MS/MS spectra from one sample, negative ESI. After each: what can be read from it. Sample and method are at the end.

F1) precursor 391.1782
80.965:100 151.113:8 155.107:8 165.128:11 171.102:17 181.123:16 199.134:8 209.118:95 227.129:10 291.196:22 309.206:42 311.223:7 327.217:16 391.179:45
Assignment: Ion formula C18H31O7S-; adduct and structure open. Confidence 0.93. Elutes at 4.5 min. Collision energy 30.
Peaks: 391.179 C18H31O7S- precursor; 327.217 C18H31O5-; 311.223 C18H31O4-; 309.206 C18H29O4-; 291.196 C18H27O3-; 227.129 C12H19O4-; 209.118 C12H17O3-; 199.134 C11H19O3-; 181.123 C11H17O2-; 171.102 C9H15O3-; 165.128 C11H17O-; 155.107 C9H15O2-; 151.113 C10H15O-; 80.965 HO3S-

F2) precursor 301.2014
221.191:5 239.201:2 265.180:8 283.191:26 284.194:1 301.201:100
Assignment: Ion C16H29O5-, likely [M-H]- of C16H30O5; structure open. Likely class: Fatty Acyls. Confidence 0.99. Elutes at 4.5 min. Collision energy 30.
Peaks: 301.201 C16H29O5- precursor; 283.191 C16H27O4-; 265.180 C16H25O3-; 239.201 C15H27O2-; 221.191 C15H25O-
Ranked candidates for C16H30O5 [M-H]-: 5-hydroxyhexadecanedioic acid, O=C(O)CCCCCCCCCCC(O)CCCC(=O)O: 10%; 4-hydroxyhexadecanedioic acid, O=C(O)CCCCCCCCCCCC(O)CCC(=O)O: 4%; xi-8-Hydroxyhexadecanedioic acid, O=C(O)CCCCCCCC(O)CCCCCCC(=O)O: 4%; O=C(O)CCCCCCCCCC(O)CCCCC(=O)O (in silico): 4%; xi-7-Hydroxyhexadecanedioic acid, O=C(O)CCCCCCCCC(O)CCCCCC(=O)O: 3%; other: 75%

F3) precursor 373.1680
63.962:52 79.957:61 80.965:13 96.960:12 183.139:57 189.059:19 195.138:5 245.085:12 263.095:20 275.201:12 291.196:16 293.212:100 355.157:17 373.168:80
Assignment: Ion C18H29O6S-, likely [M-H]- of C18H30O6S; structure open. Confidence 0.99. Elutes at 4.5 min. Collision energy 30.
Peaks: 373.168 C18H29O6S- precursor; 355.157 C18H27O5S-; 293.212 C18H29O3-; 291.196 C18H27O3-; 275.201 C18H27O2-; 263.095 C11H19O5S-; 245.085 C11H17O4S-; 195.138 C12H19O2-; 189.059 C8H13O3S-; 183.139 C11H19O2-; 96.960 HO4S-; 80.965 HO3S-

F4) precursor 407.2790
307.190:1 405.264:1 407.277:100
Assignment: Ion formula C24H39O5-; adduct and structure open. May be an in-source fragment. Confidence 0.96. Elutes at 4.5 min. Collision energy 30.
Peaks: 407.277 C24H39O5- precursor; 307.190 C18H27O4-

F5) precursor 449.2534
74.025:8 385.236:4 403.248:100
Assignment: Ion formula C25H37O7-; adduct and structure open. Confidence 0.95. Elutes at 4.6 min. Collision energy 30.
Peaks: 403.248 C24H35O5-

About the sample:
Sample origin: Mus musculus
Acquired on: Thermo Orbitrap Exploris 120
Preparation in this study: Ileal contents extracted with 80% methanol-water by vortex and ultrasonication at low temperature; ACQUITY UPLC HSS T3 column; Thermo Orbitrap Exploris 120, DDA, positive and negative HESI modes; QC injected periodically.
Time: 8 weeks
Extract: 80% methanol-water
Dose: 24 mg/kg
Treatment: sodium fluoride (gavage)
Material: ileal contents
Strain: C57BL/6J
Project: High fluoride exposure disrupts the intestinal microbiota and induces intestinal barrier damage
